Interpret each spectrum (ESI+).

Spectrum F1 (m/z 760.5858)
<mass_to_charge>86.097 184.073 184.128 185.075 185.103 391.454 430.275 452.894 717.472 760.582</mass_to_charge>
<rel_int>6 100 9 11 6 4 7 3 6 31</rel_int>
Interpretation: PC 34:1, C42H82NO8P, [M+H]+; phosphatidylcholine by its class-specific fragments. RT = 354 s.
Assigned peaks: 86.097 C5H12N+; 184.073 C5H15NO4P+; 760.582 precursor

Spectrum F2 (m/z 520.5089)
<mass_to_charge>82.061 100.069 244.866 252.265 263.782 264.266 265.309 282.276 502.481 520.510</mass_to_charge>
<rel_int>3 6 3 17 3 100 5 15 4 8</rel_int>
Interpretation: Fragments are those of a ceramide. Mass fits Cer 18:1;O2/16:0, C34H67NO3, as [M+H-H2O]+. RT = 345 s.
Assigned peaks: 264.266 C18H34N+; 520.510 precursor

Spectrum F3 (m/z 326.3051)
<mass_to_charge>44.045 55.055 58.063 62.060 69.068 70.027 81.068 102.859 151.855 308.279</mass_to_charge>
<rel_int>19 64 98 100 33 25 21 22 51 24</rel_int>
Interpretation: NAE 18:1, C20H39NO2, [M+H]+; N-acylethanolamine by its class-specific fragments. RT = 150 s.
Assigned peaks: 62.060 C2H8NO+

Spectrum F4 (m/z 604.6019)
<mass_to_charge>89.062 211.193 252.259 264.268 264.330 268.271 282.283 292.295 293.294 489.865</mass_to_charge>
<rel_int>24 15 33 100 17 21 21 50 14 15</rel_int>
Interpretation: Head-group and chain ions give ceramide: Cer 18:1;O2/22:0, C40H79NO3, [M+H-H2O]+. RT = 471 s.
Assigned peaks: 264.268 C18H34N+

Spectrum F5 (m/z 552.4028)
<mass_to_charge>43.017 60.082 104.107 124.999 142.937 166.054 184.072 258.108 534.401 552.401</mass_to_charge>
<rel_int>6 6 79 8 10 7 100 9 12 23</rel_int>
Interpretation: LPC 20:0, C28H58NO7P, [M+H]+; lysophosphatidylcholine by its class-specific fragments. RT = 187 s.
Assigned peaks: 43.017 C2H3O+; 104.107 C5H14NO+; 124.999 C2H6O4P+; 184.072 C5H15NO4P+; 552.401 precursor

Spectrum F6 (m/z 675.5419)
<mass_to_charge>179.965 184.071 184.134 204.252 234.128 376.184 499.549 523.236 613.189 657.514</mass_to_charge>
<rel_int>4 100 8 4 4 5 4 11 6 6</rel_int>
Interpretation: Lipid: SM 32:1;O2 (C37H75N2O6P, [M+H]+). RT = 255 s.
Assigned peaks: 184.071 C5H15NO4P+

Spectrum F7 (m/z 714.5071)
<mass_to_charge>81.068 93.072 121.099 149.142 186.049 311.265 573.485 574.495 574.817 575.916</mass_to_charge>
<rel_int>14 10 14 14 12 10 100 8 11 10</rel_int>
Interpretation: Composition C39H73NO8P+; not identified further. (p = 0.99). RT = 286 s.
Assigned peaks: 573.485 C37H65O4+ (loss of C2H8NO4P); 574.495 C33H69NO4P+ (loss of C6H4O4)

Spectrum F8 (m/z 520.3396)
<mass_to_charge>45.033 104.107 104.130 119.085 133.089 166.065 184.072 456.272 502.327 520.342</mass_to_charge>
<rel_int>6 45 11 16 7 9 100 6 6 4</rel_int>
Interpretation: Lipid: LPC 18:2 (C26H50NO7P, [M+H]+). RT = 81 s.
Assigned peaks: 45.033 C2H5O+; 104.107 C5H14NO+; 119.085 C9H11+; 166.065 C12H8N+; 184.072 C5H15NO4P+; 502.327 C26H49NO6P+ (loss of H2O); 520.342 precursor

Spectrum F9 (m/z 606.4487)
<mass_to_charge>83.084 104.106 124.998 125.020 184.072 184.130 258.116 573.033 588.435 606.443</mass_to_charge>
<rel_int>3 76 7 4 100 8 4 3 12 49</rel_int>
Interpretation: Fragments are those of a lysophosphatidylcholine. Mass fits LPC 24:1, C32H64NO7P, as [M+H]+. RT = 217 s.
Assigned peaks: 104.106 C5H14NO+; 184.072 C5H15NO4P+; 588.435 C32H63NO6P+ (loss of H2O); 606.443 precursor

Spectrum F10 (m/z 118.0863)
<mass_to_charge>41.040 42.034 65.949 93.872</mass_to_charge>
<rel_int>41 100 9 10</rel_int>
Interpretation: Composition C5H12NO2+; not identified further. (p = 1.00). RT = 161 s.
Assigned peaks: 42.034 C2H4N+ (loss of C3H8O2)

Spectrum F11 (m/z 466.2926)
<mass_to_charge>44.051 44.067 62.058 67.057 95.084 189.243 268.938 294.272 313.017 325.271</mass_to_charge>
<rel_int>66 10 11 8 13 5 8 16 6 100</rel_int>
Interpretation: LPE 17:1, C22H44NO7P, [M+H]+; lysophosphatidylethanolamine by its class-specific fragments. RT = 86 s

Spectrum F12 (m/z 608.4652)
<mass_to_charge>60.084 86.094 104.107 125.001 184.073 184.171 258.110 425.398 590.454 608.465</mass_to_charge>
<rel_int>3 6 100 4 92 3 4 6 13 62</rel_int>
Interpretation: Level 3: LPC 24:0 | C32H66NO7P | [M+H]+. RT = 249 s.
Assigned peaks: 104.107 C5H14NO+; 425.398 C27H53O3+ (loss of C5H14NO4P); 608.465 precursor

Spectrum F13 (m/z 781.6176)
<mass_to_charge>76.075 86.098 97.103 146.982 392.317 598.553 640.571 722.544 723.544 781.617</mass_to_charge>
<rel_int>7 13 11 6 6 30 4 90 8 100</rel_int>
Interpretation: Lipid SM 38:1;O2 (C43H87N2O6P, [M+Na]+); chains and positions are not fixed. (p = 0.92). RT = 370 s.
Assigned peaks: 76.075 C3H10NO+; 598.553 C40H72NO2+ (loss of C3H15NNaO4P); 722.544 C40H78NNaO6P+ (loss of C3H9N); 781.617 precursor

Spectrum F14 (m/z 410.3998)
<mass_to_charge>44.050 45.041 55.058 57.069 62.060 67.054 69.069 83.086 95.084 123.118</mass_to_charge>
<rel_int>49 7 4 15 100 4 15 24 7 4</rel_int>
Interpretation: N-acylethanolamine; NAE 24:1; C26H51NO2; [M+H]+. RT = 252 s.
Assigned peaks: 44.050 C2H6N+; 57.069 C4H9+; 62.060 C2H8NO+; 67.054 C5H7+; 69.069 C5H9+

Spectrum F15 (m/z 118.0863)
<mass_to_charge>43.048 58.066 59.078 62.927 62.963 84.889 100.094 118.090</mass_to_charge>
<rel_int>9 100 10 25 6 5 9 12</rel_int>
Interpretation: Composition C5H12NO2+; not identified further. (p = 0.98). RT = 59 s.
Assigned peaks: 58.066 C3H8N+ (loss of C2H4O2)

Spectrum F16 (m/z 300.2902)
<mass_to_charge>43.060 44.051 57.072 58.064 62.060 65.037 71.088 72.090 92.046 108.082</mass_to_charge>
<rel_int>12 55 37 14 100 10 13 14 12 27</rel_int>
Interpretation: Lipid: NAE 16:0 (C18H37NO2, [M+H]+). The spectrum gives chain length, not branching or attachment site. RT = 138 s.
Assigned peaks: 58.064 C3H8N+; 62.060 C2H8NO+; 65.037 C5H5+

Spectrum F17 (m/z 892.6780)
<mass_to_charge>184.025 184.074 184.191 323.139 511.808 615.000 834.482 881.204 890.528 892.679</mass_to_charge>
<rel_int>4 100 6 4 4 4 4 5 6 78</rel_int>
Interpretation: Fragments are those of a phosphatidylcholine. Mass fits PC 44:5, C52H94NO8P, as [M+H]+. RT = 418 s.
Assigned peaks: 184.074 C12H10NO+; 323.139 C17H24O4P+; 892.679 precursor

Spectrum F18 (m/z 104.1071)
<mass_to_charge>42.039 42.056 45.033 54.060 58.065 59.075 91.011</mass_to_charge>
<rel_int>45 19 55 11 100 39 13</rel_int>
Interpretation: Composition C5H14NO+; not identified further. Possibly formed in the source. (p = 1.00). RT = 215 s.
Assigned peaks: 45.033 C2H5O+ (loss of C3H9N); 58.065 C3H8N+ (loss of C2H6O)

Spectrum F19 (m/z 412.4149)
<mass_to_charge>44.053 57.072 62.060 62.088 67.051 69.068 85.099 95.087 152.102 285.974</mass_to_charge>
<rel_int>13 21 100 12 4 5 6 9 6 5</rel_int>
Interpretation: Fragments are those of a N-acylethanolamine. Mass fits NAE 24:0, C26H53NO2, as [M+H]+. RT = 289 s.
Assigned peaks: 62.060 C2H8NO+

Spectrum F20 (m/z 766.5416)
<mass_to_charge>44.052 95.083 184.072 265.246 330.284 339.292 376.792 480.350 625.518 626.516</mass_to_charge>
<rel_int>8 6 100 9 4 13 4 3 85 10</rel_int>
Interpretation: Composition C43H77NO8P+; not identified further. (p = 1.00). RT = 316 s.
Assigned peaks: 184.072 C5H15NO4P+

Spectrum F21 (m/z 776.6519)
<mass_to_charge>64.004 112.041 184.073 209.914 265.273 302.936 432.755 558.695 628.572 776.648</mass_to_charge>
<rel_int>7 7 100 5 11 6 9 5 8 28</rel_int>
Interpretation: [M+H]+ of PC O-36:0, C44H90NO7P (rule-based lipid annotation). RT = 440 s

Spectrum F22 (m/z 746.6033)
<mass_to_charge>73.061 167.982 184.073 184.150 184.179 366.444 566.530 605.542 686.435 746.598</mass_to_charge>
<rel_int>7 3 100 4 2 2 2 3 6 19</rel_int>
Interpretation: Level 3: PC O-34:1 | C42H84NO7P | [M+H]+. RT = 367 s.
Assigned peaks: 184.073 C5H15NO4P+; 746.598 precursor

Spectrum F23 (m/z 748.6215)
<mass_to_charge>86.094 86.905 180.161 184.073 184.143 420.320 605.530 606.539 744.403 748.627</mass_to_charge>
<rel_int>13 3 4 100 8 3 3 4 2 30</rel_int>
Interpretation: ether phosphatidylcholine; PC O-34:0; C42H86NO7P; [M+H]+. RT = 396 s

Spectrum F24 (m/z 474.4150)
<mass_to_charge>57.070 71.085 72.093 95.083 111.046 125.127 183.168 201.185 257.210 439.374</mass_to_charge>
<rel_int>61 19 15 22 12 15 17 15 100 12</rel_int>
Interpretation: Head-group and chain ions give diacylglycerol: DG 12:0_12:0, C27H52O5, [M+NH4]+. RT = 261 s.
Assigned peaks: 57.070 C4H9+; 71.085 C5H11+; 201.185 C12H25O2+; 257.210 C15H29O3+

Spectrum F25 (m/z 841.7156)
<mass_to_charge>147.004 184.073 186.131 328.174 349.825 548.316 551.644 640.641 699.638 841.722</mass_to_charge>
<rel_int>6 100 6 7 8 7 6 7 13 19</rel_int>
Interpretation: Level 3: SM 44:2;O2 | C49H97N2O6P | [M+H]+. RT = 457 s.
Assigned peaks: 184.073 C5H15NO4P+; 699.638 C43H88O4P+ (loss of C6H10N2O2)

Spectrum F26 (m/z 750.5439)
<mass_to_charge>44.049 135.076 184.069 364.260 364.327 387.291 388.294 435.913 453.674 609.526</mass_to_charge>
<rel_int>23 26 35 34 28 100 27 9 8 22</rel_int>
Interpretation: Composition C43H77NO7P+; not identified further. Likely class: Glycerophospholipids. (p = 0.99). RT = 346 s.
Assigned peaks: 44.049 C2H6N+; 364.260 C25H34NO+; 387.291 C28H37N+•

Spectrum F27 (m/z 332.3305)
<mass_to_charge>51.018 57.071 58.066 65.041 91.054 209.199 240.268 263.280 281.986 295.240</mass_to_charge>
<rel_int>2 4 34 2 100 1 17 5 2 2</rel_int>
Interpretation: Benzyl-dimethyl-tetradecylammonium, CCCCCCCCCCCCCC[N+](C)(C)Cc1ccccc1 or a close isomer (C23H42N, [M]+). Likely class: Benzene and substituted derivatives. (p = 0.94). RT = 95 s.
Candidates for C23H42N [M]+, with the chance of each: Benzyl-dimethyl-tetradecylammonium, CCCCCCCCCCCCCC[N+](C)(C)Cc1ccccc1, p=0.94; other, p=0.06
Assigned peaks: 58.066 C3H8N+; 91.054 C7H7+; 240.268 C16H34N+ (loss of C7H8)

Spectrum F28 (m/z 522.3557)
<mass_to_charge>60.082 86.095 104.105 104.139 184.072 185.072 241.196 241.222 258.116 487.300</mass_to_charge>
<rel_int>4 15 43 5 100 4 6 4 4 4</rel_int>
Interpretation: Fragments are those of a lysophosphatidylcholine. Mass fits LPC 18:1, C26H52NO7P, as [M+H]+. RT = 103 s.
Assigned peaks: 86.095 C5H12N+; 184.072 C5H15NO4P+

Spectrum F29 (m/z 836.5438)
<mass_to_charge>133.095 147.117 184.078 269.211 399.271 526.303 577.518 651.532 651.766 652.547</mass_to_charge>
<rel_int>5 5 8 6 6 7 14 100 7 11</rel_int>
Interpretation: Fragments are those of a phosphatidylserine. Mass fits PS 40:6, C46H78NO10P, as [M+H]+. Only the total of carbons and double bonds is known. RT = 298 s.
Assigned peaks: 399.271 C22H39O6+; 577.518 C40H67NO+•; 651.532 C43H71O4+ (loss of C3H8NO6P); 652.547 C39H74NO6+ (loss of C7H5O4P)

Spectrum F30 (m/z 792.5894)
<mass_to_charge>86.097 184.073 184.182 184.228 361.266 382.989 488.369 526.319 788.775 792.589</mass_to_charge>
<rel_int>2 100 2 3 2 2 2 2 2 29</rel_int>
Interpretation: [M+H]+ of PC O-38:6, C46H82NO7P (rule-based lipid annotation). Sum composition; the individual chains are not resolved. RT = 322 s

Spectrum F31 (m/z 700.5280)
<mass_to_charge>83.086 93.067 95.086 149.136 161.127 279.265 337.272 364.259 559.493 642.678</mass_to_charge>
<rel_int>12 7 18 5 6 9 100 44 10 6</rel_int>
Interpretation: Composition C39H75NO7P+; not identified further. Likely class: Glycerophospholipids. (p = 1.00). RT = 337 s.
Assigned peaks: 83.086 C6H11+; 95.086 C7H11+; 337.272 C21H37O3+; 364.259 C18H39NO4P+

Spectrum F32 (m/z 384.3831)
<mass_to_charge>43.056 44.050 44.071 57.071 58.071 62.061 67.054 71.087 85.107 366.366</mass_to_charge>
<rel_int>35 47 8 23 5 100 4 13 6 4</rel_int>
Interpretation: Level 3: NAE 22:0 | C24H49NO2 | [M+H]+. The spectrum gives chain length, not branching or attachment site. RT = 250 s.
Assigned peaks: 44.050 C2H6N+; 67.054 C5H7+

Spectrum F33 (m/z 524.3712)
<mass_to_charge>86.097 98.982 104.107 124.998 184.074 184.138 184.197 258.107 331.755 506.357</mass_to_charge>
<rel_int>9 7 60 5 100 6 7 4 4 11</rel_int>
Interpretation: Level 3: LPC 18:0 | C26H54NO7P | [M+H]+. RT = 139 s.
Assigned peaks: 506.357 C26H53NO6P+ (loss of H2O)

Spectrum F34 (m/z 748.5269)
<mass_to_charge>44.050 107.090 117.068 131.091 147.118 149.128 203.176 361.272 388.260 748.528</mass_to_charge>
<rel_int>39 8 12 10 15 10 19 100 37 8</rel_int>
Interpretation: Composition C43H75NO7P+; not identified further. (p = 0.98). RT = 304 s.
Assigned peaks: 44.050 C2H6N+; 117.068 C9H9+; 361.272 C23H37O3+; 388.260 C20H39NO4P+; 748.528 precursor

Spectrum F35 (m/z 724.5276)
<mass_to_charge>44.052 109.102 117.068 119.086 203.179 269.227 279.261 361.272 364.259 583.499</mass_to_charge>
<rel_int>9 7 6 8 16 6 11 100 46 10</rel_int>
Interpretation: Composition C41H75NO7P+; not identified further. Likely class: Glycerophospholipids. (p = 1.00). RT = 329 s.
Assigned peaks: 203.179 C15H23+; 361.272 C23H37O3+; 364.259 C18H39NO4P+

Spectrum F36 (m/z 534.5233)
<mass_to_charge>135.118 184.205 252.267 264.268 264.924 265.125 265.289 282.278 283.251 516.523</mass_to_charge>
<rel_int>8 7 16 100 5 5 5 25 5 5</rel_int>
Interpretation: Lipid: Cer 18:1;O2/17:0 (C35H69NO3, [M+H-H2O]+). RT = 367 s.
Assigned peaks: 184.205 C12H26N+; 252.267 C17H34N+; 264.268 C18H34N+; 282.278 C18H36NO+

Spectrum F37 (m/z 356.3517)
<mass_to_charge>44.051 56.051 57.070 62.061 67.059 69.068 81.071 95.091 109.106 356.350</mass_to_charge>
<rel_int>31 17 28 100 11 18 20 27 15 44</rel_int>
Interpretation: N-acylethanolamine; NAE 20:0; C22H45NO2; [M+H]+. RT = 217 s.
Assigned peaks: 57.070 C4H9+; 356.350 precursor

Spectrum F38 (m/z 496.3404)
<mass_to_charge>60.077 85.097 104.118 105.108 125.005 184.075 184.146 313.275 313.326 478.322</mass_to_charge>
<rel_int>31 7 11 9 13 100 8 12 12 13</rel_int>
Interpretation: Composition C24H51NO7P+; not identified further. Likely class: Glycerophospholipids. (p = 1.00). RT = 103 s.
Assigned peaks: 184.075 C12H10NO+; 313.275 C22H35N+•

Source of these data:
Study design: Weanling rodents were fed a zinc-deficient, zinc-sufficient control, or zinc-replenished diet, and esophageal epithelium metabolites were profiled. The study asks how zinc status changes esophagus metabolites. This run is a pooled quality control injection.
Method: Q-TOF LC-MS/MS positive mode
Run type: pooled QC
Study: Metabolomics Workbench ST000330 - GNPS - Effects of Zinc on GI tract metabolites (Part 1: Esophagus)
Keywords: Metabolomics Workbench, ST000330, Metabolomics
